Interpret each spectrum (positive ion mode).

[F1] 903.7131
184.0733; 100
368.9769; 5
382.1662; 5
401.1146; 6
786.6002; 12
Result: No annotation.

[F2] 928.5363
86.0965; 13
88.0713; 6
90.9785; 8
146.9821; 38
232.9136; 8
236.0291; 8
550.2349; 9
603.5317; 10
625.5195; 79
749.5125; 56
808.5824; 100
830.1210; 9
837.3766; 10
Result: No confident match or formula.

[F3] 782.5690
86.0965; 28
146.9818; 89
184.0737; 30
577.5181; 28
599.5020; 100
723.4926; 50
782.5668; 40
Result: The ion is C42H82NNaO8P+. Class: Glycerophospholipids.
Peak assignments: 86.0965 C5H12N+ | 146.9818 C2H5NaO4P+ | 723.4926 C39H73NaO8P+ (loss of C3H9N) | 782.5668 precursor

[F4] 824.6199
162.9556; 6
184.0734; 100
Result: The ion is C47H87NO8P+.
Peak assignments: 184.0734 C5H15NO4P+

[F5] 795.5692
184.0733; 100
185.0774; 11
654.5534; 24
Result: No annotation.

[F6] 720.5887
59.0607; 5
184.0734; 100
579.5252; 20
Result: Lipid: PC O-32:0 (C40H82NO7P, [M+H]+).
Peak assignments: 184.0734 C5H15NO4P+

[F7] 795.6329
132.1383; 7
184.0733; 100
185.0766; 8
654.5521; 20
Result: Not annotated.

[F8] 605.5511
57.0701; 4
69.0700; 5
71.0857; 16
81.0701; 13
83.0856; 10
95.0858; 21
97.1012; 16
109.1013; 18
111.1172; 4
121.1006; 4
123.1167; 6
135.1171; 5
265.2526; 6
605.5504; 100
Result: Ion C39H73O4+, likely [M+H-H2O]+ of C39H74O5; structure open. Class: Glycerolipids.
Peak assignments: 57.0701 C4H9+ | 69.0700 C5H9+ | 71.0857 C5H11+ | 81.0701 C6H9+ | 83.0856 C6H11+ | 95.0858 C7H11+ | 97.1012 C7H13+ | 109.1013 C8H13+ | 111.1172 C8H15+ | 121.1006 C9H13+ | 123.1167 C9H15+ | 135.1171 C10H15+ | 265.2526 C18H33O+ | 605.5504 precursor

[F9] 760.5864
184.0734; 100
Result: Ion C42H83NO8P+, likely [M+H]+ of C42H82NO8P; structure open. Class: Glycerophospholipids.
Peak assignments: 184.0734 C5H15NO4P+

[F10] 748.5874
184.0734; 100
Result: Ion C41H83NO8P+, likely [M+H]+ of C41H82NO8P; structure open. Class: Glycerophospholipids.
Peak assignments: 184.0734 C5H15NO4P+

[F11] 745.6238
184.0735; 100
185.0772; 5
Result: Lipid SM 37:1;O2 (C42H85N2O6P, [M+H]+); chains and positions are not fixed.
Peak assignments: 184.0735 C5H15NO4P+

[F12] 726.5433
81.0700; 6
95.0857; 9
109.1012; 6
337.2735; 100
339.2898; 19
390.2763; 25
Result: Ion C41H77NO7P+, likely [M+H]+ of C41H76NO7P; structure open. Class: Glycerophospholipids.
Peak assignments: 81.0700 C6H9+ | 95.0857 C7H11+ | 109.1012 C8H13+ | 337.2735 C21H37O3+ | 339.2898 C21H39O3+ | 390.2763 C20H41NO4P+

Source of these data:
Source: Homo sapiens
Instrument: Thermo Q Exactive Orbitrap
Study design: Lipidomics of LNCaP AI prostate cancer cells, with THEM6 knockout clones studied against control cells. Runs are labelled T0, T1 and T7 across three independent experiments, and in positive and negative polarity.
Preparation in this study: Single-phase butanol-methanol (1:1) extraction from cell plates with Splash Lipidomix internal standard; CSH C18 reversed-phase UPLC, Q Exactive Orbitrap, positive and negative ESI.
Material: LNCaP AI cells
Extract: butanol-methanol (1:1)
Strain: LNCaP AI
Method: positive polarity, reversed-phase C18
Study: THEM6-mediated lipid remodelling sustains stress resistance in cancer
